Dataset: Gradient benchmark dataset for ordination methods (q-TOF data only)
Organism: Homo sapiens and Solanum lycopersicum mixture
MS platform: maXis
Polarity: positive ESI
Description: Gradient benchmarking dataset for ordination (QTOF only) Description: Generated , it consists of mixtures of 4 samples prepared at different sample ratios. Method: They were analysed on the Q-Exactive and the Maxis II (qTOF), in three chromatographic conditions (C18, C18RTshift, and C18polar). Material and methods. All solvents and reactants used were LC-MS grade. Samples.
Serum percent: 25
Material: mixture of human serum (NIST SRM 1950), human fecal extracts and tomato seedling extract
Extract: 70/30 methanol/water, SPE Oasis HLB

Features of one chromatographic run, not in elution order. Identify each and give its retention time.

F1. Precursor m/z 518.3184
86.096/0.02,104.106/0.30 <C5H14NO+>,105.110/0.02,146.981/0.23 <C2H5NaO4P+>,176.993/0.02,184.073/0.14,216.976/0.01,240.098/0.02,313.271/0.24,314.273/0.07,415.222/0.02,449.196/0.01,459.247/1.00 <C21H41NaO7P+ loss of C3H9N>,460.250/0.23,461.249/0.04,478.326/0.03,479.328/0.02,518.319/0.09 <precursor>
-> Lipid LPC 16:0 (C24H50NO7P, [M+Na]+); chains and positions are not fixed. Estimated probability 0.96. tR 7.3 min.

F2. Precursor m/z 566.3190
86.097/0.04 <C5H12N+>,104.107/0.20 <C5H14NO+>,124.999/0.03,133.102/0.01,146.980/0.05,157.101/0.02,184.072/1.00 <C9H12O4+•>,185.077/0.03,240.097/0.01,258.112/0.03,333.148/0.01,361.274/0.02,463.213/0.01,507.247/0.36 <C25H41NaO7P+ loss of C3H9N>,508.251/0.07,509.256/0.02,550.324/0.02,566.317/0.03 <precursor>
-> Composition C28H50NNaO7P+; not identified further. Likely class: Glycerophospholipids. Estimated probability 1.00. tR 7.0 min.

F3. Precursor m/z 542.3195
86.097/0.02,104.107/0.31 <C5H14NO+>,105.110/0.02,146.981/0.24 <C2H5NaO4P+>,176.991/0.02,184.072/0.15,240.099/0.02,337.204/0.03,337.273/0.17 <C21H37O3+>,338.278/0.04,359.256/0.02,439.224/0.03,473.195/0.02,483.246/1.00 <C23H41NaO7P+ loss of C3H9N>,484.250/0.26,485.254/0.04,502.326/0.05,542.319/0.10 <precursor>
-> Likely formula C26H50NO7P ([M+Na]+, ion C26H50NNaO7P+). Likely class: Glycerophospholipids. Estimated probability 0.99. tR 6.9 min.

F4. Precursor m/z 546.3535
86.096/0.02,104.107/0.17 <C5H14NO+>,105.111/0.01,125.001/0.04,184.073/1.00 <C5H15NO4P+>,185.077/0.06,258.107/0.02,528.342/0.03,546.350/0.10 <precursor>
-> lysophosphatidylcholine; LPC 20:3; C28H52NO7P; [M+H]+. Double-bond position and branching are not determined. tR 7.4 min.

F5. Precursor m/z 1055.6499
229.159/0.02,230.163/0.01,236.098/0.01,321.255/0.03,339.267/0.10 <C24H35O+>,340.270/0.02,384.204/0.01,474.294/0.02,492.308/1.00,493.311/0.29,494.316/0.05,510.319/0.31 <C28H46O8+•>,511.326/0.11 <C28H47O8+>,512.330/0.02,528.330/0.20,529.328/0.06,530.341/0.02,584.255/0.01
-> Composition C62H91N2O12+; not identified further. Estimated probability 0.92. tR 7.2 min.

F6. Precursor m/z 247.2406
77.041/0.09,81.071/0.16 <C6H9+ loss of C12H22>,91.053/0.27 <C7H7+ loss of C11H24>,93.069/0.34 <C7H9+ loss of C11H22>,95.083/0.24,105.068/0.13,107.085/1.00 <C8H11+ loss of C10H20>,109.102/0.18 <C8H13+ loss of C10H18>,110.104/0.11,121.101/0.58 <C9H13+ loss of C9H18>,122.104/0.12,123.116/0.11 <C9H15+ loss of C9H16>,135.115/0.50,149.130/0.15,163.145/0.14,177.160/0.16,191.179/0.14 <C14H23+ loss of C4H8>,247.237/0.13
-> Composition C18H31+; not identified further. This ion alone may not settle the call. Estimated probability 0.98. tR 8.9 min.

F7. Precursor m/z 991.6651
104.106/0.09 <C5H14NO+>,184.073/0.24 <C5H15NO4P+>,185.075/0.01,478.326/0.05,479.332/0.02,496.337/1.00,497.341/0.24,498.342/0.04,510.356/0.01,518.315/0.01,599.436/0.01,991.665/0.08 <precursor>
-> Composition C48H101N2O14P2+; not identified further. Likely class: Glycerophospholipids. Estimated probability 0.98. tR 7.3 min.

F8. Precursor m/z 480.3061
95.086/0.03,97.101/0.04 <C7H13+>,98.982/0.03,121.100/0.06 <C9H13+>,135.117/0.03,149.095/0.03,149.130/0.04,155.010/0.05 <C3H8O5P+>,164.082/0.04,165.090/0.29 <C10H13O2+>,173.019/0.05,205.122/0.06 <C13H17O2+>,265.254/0.03,308.293/0.27 <C20H38NO+ loss of C3H9O6P>,309.294/0.04,339.288/1.00 <C21H39O3+ loss of C2H8NO4P>,340.293/0.20,341.298/0.03
-> Lipid: LPE 18:1 (C23H46NO7P, [M+H]+). tR 7.4 min.

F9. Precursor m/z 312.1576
103.055/0.11 <C8H7+>,112.076/0.08 <C6H10NO+>,115.050/0.02,131.049/0.12 <C9H7O+ loss of C10H15NO2>,138.091/0.05 <C8H12NO+ loss of C11H10O2>,141.069/0.98 <C11H9+ loss of C8H13NO3>,142.073/0.11,159.044/0.03,169.064/1.00 <C12H9O+ loss of C7H13NO2>,170.067/0.15,185.059/0.04,197.059/0.35 <C13H9O2+ loss of C6H13NO>,199.074/0.27,200.077/0.04,209.057/0.03,225.039/0.05,227.069/0.38 <C14H11O3+ loss of C5H11N>,228.073/0.06
-> Composition C19H22NO3+; not identified further. Likely class: Benzodioxoles. Estimated probability 1.00. tR 6.8 min.

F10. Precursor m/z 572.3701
86.095/0.04,95.087/0.04,104.108/0.14,119.083/0.04,125.002/0.04,140.069/0.05,173.125/0.04,184.073/1.00 <C5H15NO4P+>,185.073/0.13,255.208/0.04,286.150/0.04,297.134/0.04,312.266/0.03,339.277/0.05,375.176/0.04,487.190/0.04,554.367/0.07,572.363/0.15
-> LPC 22:4, C30H54NO7P, [M+H]+; lysophosphatidylcholine by its class-specific fragments. The chain is known only by its carbons and double bonds. tR 8.0 min.

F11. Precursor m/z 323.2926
81.069/0.21 <C6H9+>,87.044/0.12 <C4H7O2+>,91.053/0.40,93.069/0.32 <C7H9+>,95.086/1.00 <C7H11+>,105.070/0.55 <C8H9+>,107.086/0.47 <C8H11+>,109.100/0.43 <C8H13+>,119.084/0.40,121.099/0.75,123.116/0.09 <C9H15+>,133.100/0.35,135.115/0.39,136.117/0.10,147.116/0.19 <C11H15+ loss of C10H24O2>,149.131/0.12,161.132/0.20 <C12H17+ loss of C9H22O2>,175.148/0.09 <C13H19+ loss of C8H20O2>
-> Composition C21H39O2+; not identified further. This ion alone may not settle the call. Estimated probability 0.95. tR 9.3 min.

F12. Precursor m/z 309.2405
77.038/0.06 <C6H5+>,79.056/0.05,81.070/0.13 <C6H9+>,91.053/0.43 <C7H7+>,92.059/0.05,93.070/0.51 <C7H9+>,94.073/0.06,95.085/1.00 <C7H11+>,105.069/0.24 <C8H9+>,107.084/0.28,108.093/0.08,109.102/0.37,119.084/0.13,121.100/0.18,131.083/0.05,135.115/0.10,165.087/0.06,249.222/0.05
-> Composition C19H33O3+; not identified further. This ion alone may not settle the call. Estimated probability 0.98. tR 7.5 min.

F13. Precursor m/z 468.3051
123.113/0.05,149.097/1.00 <C10H13O+>,150.098/0.21,155.012/0.10,175.110/0.18,178.049/0.06 <C9H8NO3+>,187.116/0.06,189.091/0.04 <C12H13O2+>,189.127/0.83 <C13H17O+>,189.159/0.05,190.129/0.16,203.144/0.08,271.263/0.08 <C17H35O2+ loss of C5H12NO5P>,296.289/0.10,297.301/0.05,327.288/0.66 <C20H39O3+ loss of C2H8NO4P>,328.293/0.17,411.359/0.08
-> [M+H]+ of LPE 17:0, C22H46NO7P (rule-based lipid annotation). tR 7.6 min.

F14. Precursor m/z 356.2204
93.066/0.07,103.054/0.18 <C8H7+>,105.069/0.08 <C8H9+>,117.071/0.08,119.050/0.08,123.043/0.10,131.048/0.25,133.099/0.09,135.043/1.00 <C8H7O2+>,141.069/0.08 <C11H9+>,145.062/0.08,149.027/0.07,161.056/0.11,172.083/0.08,173.105/0.09,184.078/0.07,185.058/0.09,255.133/0.08
-> Composition C22H30NO3+; not identified further. Likely class: Benzodioxoles. Estimated probability 0.98. tR 8.7 min.

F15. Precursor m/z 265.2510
81.070/0.18 <C6H9+ loss of C12H24O>,91.054/0.47 <C7H7+ loss of C11H26O>,93.069/0.70 <C7H9+ loss of C11H24O>,95.085/0.89 <C7H11+ loss of C11H22O>,97.066/0.31,97.101/0.16 <C7H13+ loss of C11H20O>,105.069/0.17 <C8H9+ loss of C10H24O>,107.085/1.00 <C8H11+ loss of C10H22O>,108.089/0.17,109.099/0.53,111.080/0.21 <C7H11O+ loss of C11H22>,111.116/0.16 <C8H15+ loss of C10H18O>,121.101/0.84 <C9H13+ loss of C9H20O>,123.115/0.24,135.116/0.51 <C10H15+ loss of C8H18O>,149.132/0.50 <C11H17+ loss of C7H16O>,247.242/0.20 <C18H31+ loss of H2O>,265.251/0.37 <precursor>
-> Composition C18H33O+; not identified further. Estimated probability 1.00. tR 8.9 min.

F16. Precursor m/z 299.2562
81.070/0.41 <C6H9+>,91.055/0.25 <C7H7+>,93.070/0.13 <C7H9+>,95.085/1.00 <C7H11+>,97.064/0.13 <C6H9O+>,97.101/0.12 <C7H13+>,105.070/0.29 <C8H9+ loss of C10H26O3>,107.085/0.53 <C8H11+ loss of C10H24O3>,109.101/0.85 <C8H13+ loss of C10H22O3>,119.085/0.21 <C9H11+ loss of C9H24O3>,121.100/0.24,123.116/0.50 <C9H15+ loss of C9H20O3>,133.101/0.28 <C10H13+ loss of C8H22O3>,135.115/0.13,141.126/0.55 <C9H17O+ loss of C9H18O2>,147.116/0.21 <C11H15+ loss of C7H20O3>,161.132/0.12 <C12H17+ loss of C6H18O3>,183.176/0.13
-> Likely formula C18H34O3 ([M+H]+, ion C18H35O3+). Likely class: Fatty Acyls. Estimated probability 0.96. tR 9.4 min.
Structure candidates for C18H34O3 [M+H]+, most likely first: 61% 10-Oxooctadecanoic acid, CCCCCCCCC(=O)CCCCCCCCC(=O)O; 39% none of these

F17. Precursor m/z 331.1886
149.059/0.08 <C9H9O2+ loss of C11H18O2>,173.059/0.18 <C11H9O2+ loss of C9H18O2>,183.081/0.07 <C13H11O+ loss of C7H16O3>,187.075/0.08 <C12H11O2+ loss of C8H16O2>,191.105/0.23 <C12H15O2+ loss of C8H12O2>,197.095/0.23 <C14H13O+ loss of C6H14O3>,200.081/0.07,203.105/0.10 <C13H15O2+ loss of C7H12O2>,205.119/0.10,215.106/1.00 <C14H15O2+ loss of C6H12O2>,216.110/0.13,217.120/0.13,225.127/0.27 <C16H17O+ loss of C4H10O3>,229.121/0.17 <C15H17O2+ loss of C5H10O2>,243.136/0.24,267.173/0.31 <C19H23O+ loss of CH2O2 + H2O>,285.185/0.39 <C19H25O2+ loss of CH2O2>,286.187/0.08
-> [M+H]+, C20H26O4, CC(C)c1cc2c(c(O)c1O)C13CCCC(C)(C)C1CC2OC3=O, carnosol [level 2]. Belongs to Lipids and lipid-like molecules / Prenol lipids. tR 6.9 min.

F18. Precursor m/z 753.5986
135.116/0.07 <C10H15+>,149.131/0.10 <C11H17+>,163.147/0.09,177.163/0.08 <C13H21+>,181.121/0.04 <C11H17O2+>,195.137/0.13,203.179/0.04 <C15H23+>,205.158/0.04 <C14H21O+>,209.153/0.08 <C13H21O2+>,223.169/0.05 <C14H23O2+>,245.225/0.05,249.183/0.09,263.199/0.09 <C17H27O2+>,323.272/0.12 <C24H35+>,341.282/0.17,342.284/0.05,359.293/1.00 <C24H39O2+>,360.296/0.26
-> Composition C48H81O6+; not identified further. Likely class: Steroids and steroid derivatives. Estimated probability 1.00. tR 8.8 min.

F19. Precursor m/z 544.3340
86.094/0.04,104.106/0.38 <C5H14NO+>,105.109/0.03,146.981/0.19 <C2H5NaO4P+>,184.072/0.13,221.018/0.02,240.099/0.02,339.288/0.21 <C21H39O3+>,340.291/0.03,441.235/0.03,442.240/0.02,444.370/0.02,475.211/0.04,485.263/1.00 <C23H43NaO7P+ loss of C3H9N>,486.264/0.27,487.267/0.04,504.345/0.03,544.336/0.11 <precursor>
-> Tentative: LPC 18:1 (C26H52NO7P, [M+Na]+). (lysophosphatidylcholine). tR 7.7 min.

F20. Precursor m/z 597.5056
97.100/0.04 <C7H13+>,107.086/0.04 <C8H11+>,109.101/0.06 <C8H13+>,111.117/0.07 <C8H15+>,123.116/0.07 <C9H15+>,133.101/0.04 <C10H13+>,141.127/0.32 <C9H17O+>,161.132/0.04 <C12H17+>,193.158/0.04 <C13H21O+>,235.242/0.05 <C17H31+>,245.227/0.19 <C18H29+>,253.253/0.29 <C17H33O+>,263.237/0.20 <C18H31O+>,264.240/0.05,281.247/0.36 <C18H33O2+>,282.251/0.07,299.258/1.00 <C18H35O3+>,300.261/0.21
-> Composition C36H69O6+; not identified further. Estimated probability 0.94. tR 9.4 min.

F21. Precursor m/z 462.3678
109.101/0.02,137.096/0.04 <C9H13O+>,137.128/0.01,164.083/0.11,165.091/1.00,166.094/0.12,177.091/0.02,179.105/0.02,189.092/0.02,191.108/0.02,203.106/0.03,203.142/0.01,205.122/0.09,217.124/0.02,425.342/0.01,426.347/0.09,427.352/0.03,444.360/0.03
-> Precursor ion composition C25H53NO4P+; no structure assigned. tR 9.5 min.

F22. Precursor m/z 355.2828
81.071/0.21,91.052/0.42,93.068/0.55,95.085/1.00 <C7H11+>,105.070/0.40 <C8H9+>,107.084/0.94 <C8H11+>,109.100/0.79 <C8H13+>,110.106/0.15,119.085/0.38 <C9H11+>,121.102/0.48,123.118/0.32,133.100/0.61 <C10H13+>,135.116/0.34 <C10H15+>,147.117/0.33 <C11H15+>,149.132/0.27 <C11H17+>,161.132/0.36 <C12H17+ loss of C9H22O4>,175.150/0.20,259.237/0.17
-> Composition C21H39O4+; not identified further. This ion alone may not settle the call. Estimated probability 0.96. tR 9.7 min.

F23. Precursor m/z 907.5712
155.012/0.02,184.072/0.05 <C5H15NO4P+>,198.054/0.02,216.063/0.07 <C5H15NO6P+>,239.233/0.02,282.278/0.07 <C18H36NO+>,313.272/1.00 <C19H37O3+>,314.276/0.24,315.279/0.03,393.237/0.12 <C21H33N2O5+>,394.248/0.03,436.280/0.26 <C21H43NO6P+>,437.279/0.04,454.290/0.79,455.295/0.23,456.299/0.02,496.338/0.03,518.321/0.02
-> Composition C42H89N2O14P2+; not identified further. Likely class: Glycerophospholipids. Estimated probability 1.00. tR 7.1 min.

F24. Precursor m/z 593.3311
167.096/0.03,168.101/0.03,180.101/0.52 <C10H14NO2+>,181.102/0.03,184.074/0.08,283.112/0.03,299.138/0.08 <C17H19N2O3+>,300.140/0.03,301.154/1.00 <C17H21N2O3+>,302.156/0.25,303.163/0.02,308.122/0.11,309.128/0.03,394.216/0.03,466.231/0.18 <C26H32N3O5+ loss of C7H13NO>,467.235/0.08,468.233/0.04,593.332/0.02 <precursor>
-> Likely formula C33H44N4O6 ([M+H]+, ion C33H45N4O6+). Likely class: Tetrapyrroles and derivatives. Estimated probability 0.94. tR 8.2 min.
Structure candidates for C33H44N4O6 [M+H]+, most likely first: 30% Urobilinogen, CCC1=C(C)C(Cc2[nH]c(Cc3[nH]c(CC4NC(=O)C(C)=C4CC)c(C)c3CCC(=O)O)c(CCC(=O)O)c2C)NC1=O; 70% none of these

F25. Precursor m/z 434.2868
97.103/0.05,105.070/0.05 <C8H9+>,109.101/0.08 <C8H13+>,113.002/0.05,123.115/0.10,133.103/0.06,136.039/1.00 <C7H6NO2+>,137.040/0.04,141.127/0.11 <C9H17O+>,151.076/0.07 <C9H11O2+>,154.050/0.30 <C7H8NO3+>,161.135/0.05,189.088/0.04,191.106/0.05 <C12H15O2+>,273.229/0.05,276.161/0.07,373.184/0.05,416.276/0.08
-> Likely formula C25H39NO5 ([M+H]+, ion C25H40NO5+). Likely class: Benzene and substituted derivatives. Estimated probability 0.94. tR 9.4 min.
